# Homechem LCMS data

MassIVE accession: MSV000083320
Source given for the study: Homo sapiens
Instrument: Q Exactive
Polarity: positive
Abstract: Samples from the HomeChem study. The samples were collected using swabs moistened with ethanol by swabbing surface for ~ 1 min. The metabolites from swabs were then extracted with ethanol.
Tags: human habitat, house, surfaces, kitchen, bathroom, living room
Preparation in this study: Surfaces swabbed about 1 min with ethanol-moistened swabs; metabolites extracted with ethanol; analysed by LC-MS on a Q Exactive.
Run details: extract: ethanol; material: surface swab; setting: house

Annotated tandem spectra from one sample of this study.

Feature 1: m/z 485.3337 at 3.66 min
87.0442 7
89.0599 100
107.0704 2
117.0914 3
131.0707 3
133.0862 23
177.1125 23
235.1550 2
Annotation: Peaks explained: 177.1125 C8H17O4+, 133.0862 C6H13O3+, 89.0599 C4H9O2+, 87.0442 C4H7O2+. Ion formula C23H49O10+; adduct and structure open. Class: Organooxygen compounds.

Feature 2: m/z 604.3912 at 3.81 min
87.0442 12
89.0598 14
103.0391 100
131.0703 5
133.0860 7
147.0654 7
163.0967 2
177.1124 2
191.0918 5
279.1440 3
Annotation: Assigned ions: 147.0654 C6H11O4+, 133.0860 C6H13O3+, 131.0703 C6H11O3+, 103.0391 C4H7O3+, 89.0598 C4H9O2+, 87.0442 C4H7O2+. Likely formula C27H54O13 ([M+NH4]+, ion C27H58NO13+).
Structure candidates for C27H54O13 [M+NH4]+, most likely first: COCCOCCOCCOCCOCCOCCOCCOCCOCCOCCOCC(=O)OC(C)(C)C, p=0.10; other, p=0.90

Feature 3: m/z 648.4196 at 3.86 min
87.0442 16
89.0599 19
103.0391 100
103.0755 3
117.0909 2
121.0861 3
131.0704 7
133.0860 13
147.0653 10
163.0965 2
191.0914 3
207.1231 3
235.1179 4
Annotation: Main product ions: 147.0653 C6H11O4+, 133.0860 C6H13O3+, 131.0704 C6H11O3+, 103.0391 C4H7O3+, 89.0599 C4H9O2+, 87.0442 C4H7O2+. Likely formula C29H58O14 ([M+NH4]+, ion C29H62NO14+). Class: Carboxylic acids and derivatives.
Structure candidates for C29H58O14 [M+NH4]+, most likely first: COCCOCCOCCOCCOCCOCCOCCOCCOCCOCCOCCOCC(=O)OC(C)(C)C, p=0.34; COC(=O)CCOCCOCCOCCOCCOCCOCCOCCOCCOCCOCCOCCOC(C)C, p=0.10; other, p=0.56

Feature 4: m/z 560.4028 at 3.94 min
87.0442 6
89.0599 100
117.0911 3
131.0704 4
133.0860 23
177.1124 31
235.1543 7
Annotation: Fragments: 177.1124 C8H17O4+, 133.0860 C6H13O3+, 89.0599 C4H9O2+. Likely formula C26H54O11 ([M+NH4]+, ion C26H58NO11+). Class: Organooxygen compounds.
Structure candidates for C26H54O11 [M+NH4]+, most likely first: CCCCCCOCCOCCOCCOCCOCCOCCOCCOCCOCCOCCO, p=0.52; CCC(C)CCOCCOCCOCCOCCOCCOCCOCCOCCOCCOCCO (in silico), p=0.03; other, p=0.45

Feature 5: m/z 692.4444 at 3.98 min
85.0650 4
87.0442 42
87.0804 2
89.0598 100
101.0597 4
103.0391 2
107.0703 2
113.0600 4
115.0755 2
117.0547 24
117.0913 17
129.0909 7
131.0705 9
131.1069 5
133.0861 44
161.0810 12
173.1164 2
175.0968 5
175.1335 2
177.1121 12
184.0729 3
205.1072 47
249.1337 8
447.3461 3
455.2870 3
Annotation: Likely formula C31H62O15 ([M+NH4]+, ion C31H66NO15+).
Structure candidates for C31H62O15 [M+NH4]+, most likely first: C=CCOCCOCCOCCOCCOCCOCCOCCOCCOCCOCCOCCOCCOCCOCCO, p=0.26; CC(C)(C)OC(=O)CCOCCOCCOCCOCCOCCOCCOCCOCCOCCOCCOCCOCCO, p=0.20; COC(=O)CCOCCOCCOCCOCCOCCOCCOCCOCCOCCOCCOCCOCCOC(C)C, p=0.05; other, p=0.49

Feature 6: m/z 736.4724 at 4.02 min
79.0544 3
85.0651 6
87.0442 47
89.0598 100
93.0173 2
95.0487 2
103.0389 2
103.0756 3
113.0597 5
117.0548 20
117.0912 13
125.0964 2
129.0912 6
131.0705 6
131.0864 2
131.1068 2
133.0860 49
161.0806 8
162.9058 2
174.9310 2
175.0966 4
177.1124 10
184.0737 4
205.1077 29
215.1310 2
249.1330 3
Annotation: Likely formula C33H66O16 ([M+NH4]+, ion C33H70NO16+).
Structure candidates for C33H66O16 [M+NH4]+, most likely first: C=CCOCCOCCOCCOCCOCCOCCOCCOCCOCCOCCOCCOCCOCCOCCOCCO, p=0.28; CC(C)(C)OC(=O)CCOCCOCCOCCOCCOCCOCCOCCOCCOCCOCCOCCOCCOCCO, p=0.08; OCCOCCOCCOCCOCCOCCOCCOCCOCCOCCOCCOCCOCCOCCOC1CCCCO1 (in silico), p=0.04; other, p=0.60

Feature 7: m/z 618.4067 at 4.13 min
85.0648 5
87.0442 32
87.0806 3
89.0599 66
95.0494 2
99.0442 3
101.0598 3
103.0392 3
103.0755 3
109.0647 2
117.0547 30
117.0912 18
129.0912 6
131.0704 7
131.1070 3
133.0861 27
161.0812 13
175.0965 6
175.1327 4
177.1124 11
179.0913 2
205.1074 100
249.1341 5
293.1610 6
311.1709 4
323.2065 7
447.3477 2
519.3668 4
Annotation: Likely formula C28H56O13 ([M+NH4]+, ion C28H60NO13+). Class: Carboxylic acids and derivatives.
Structure candidates for C28H56O13 [M+NH4]+, most likely first: COCCOCCOCCOCCOCCOCCOCCOCCOCCOCCOCCC(=O)OC(C)(C)C, p=0.07; CCOC(=O)CCOCCOCCOCCOCCOCCOCCOCCOCCOCCOCCOC(C)C, p=0.03; other, p=0.90

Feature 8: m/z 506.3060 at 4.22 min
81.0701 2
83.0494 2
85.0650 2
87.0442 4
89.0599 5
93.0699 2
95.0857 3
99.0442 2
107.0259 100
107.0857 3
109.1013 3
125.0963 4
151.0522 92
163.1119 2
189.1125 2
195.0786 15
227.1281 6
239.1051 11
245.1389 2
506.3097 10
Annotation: No confident match or formula.

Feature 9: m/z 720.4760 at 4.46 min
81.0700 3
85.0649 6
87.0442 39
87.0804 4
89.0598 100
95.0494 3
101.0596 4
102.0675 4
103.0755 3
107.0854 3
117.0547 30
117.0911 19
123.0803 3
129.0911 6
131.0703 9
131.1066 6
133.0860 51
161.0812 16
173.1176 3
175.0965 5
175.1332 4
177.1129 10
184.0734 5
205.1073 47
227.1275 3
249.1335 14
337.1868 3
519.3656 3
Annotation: Peaks explained: 205.1073 C9H17O5+, 133.0860 C6H13O3+, 89.0598 C4H9O2+, 87.0442 C4H7O2+. Likely formula C33H66O15 ([M+NH4]+, ion C33H70NO15+).

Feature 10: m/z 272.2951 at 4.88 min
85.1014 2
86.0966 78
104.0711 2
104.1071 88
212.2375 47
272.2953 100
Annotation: Main product ions: 212.2375 C14H30N+, 104.1071 C5H14NO+, 86.0966 C5H12N+. Ion formula C17H38NO+; adduct and structure open.

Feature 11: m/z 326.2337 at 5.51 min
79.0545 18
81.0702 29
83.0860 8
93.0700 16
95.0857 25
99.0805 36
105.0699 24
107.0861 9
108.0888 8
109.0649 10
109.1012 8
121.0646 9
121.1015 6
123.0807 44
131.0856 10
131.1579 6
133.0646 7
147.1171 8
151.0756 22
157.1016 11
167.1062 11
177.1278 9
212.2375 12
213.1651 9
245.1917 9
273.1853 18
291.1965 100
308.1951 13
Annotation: Peaks explained: 291.1965 C18H27O3+, 123.0807 C8H11O+, 99.0805 C6H11O+. Likely formula C18H28O4 ([M+NH4]+, ion C18H32NO4+).

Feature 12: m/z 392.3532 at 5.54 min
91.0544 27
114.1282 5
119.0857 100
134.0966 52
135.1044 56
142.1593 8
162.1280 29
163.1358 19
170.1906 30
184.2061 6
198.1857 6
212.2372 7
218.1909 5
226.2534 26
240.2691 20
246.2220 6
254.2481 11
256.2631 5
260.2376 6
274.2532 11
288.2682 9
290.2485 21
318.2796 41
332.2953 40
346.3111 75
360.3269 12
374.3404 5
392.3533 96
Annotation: Tentative composition C25H46NO2+.
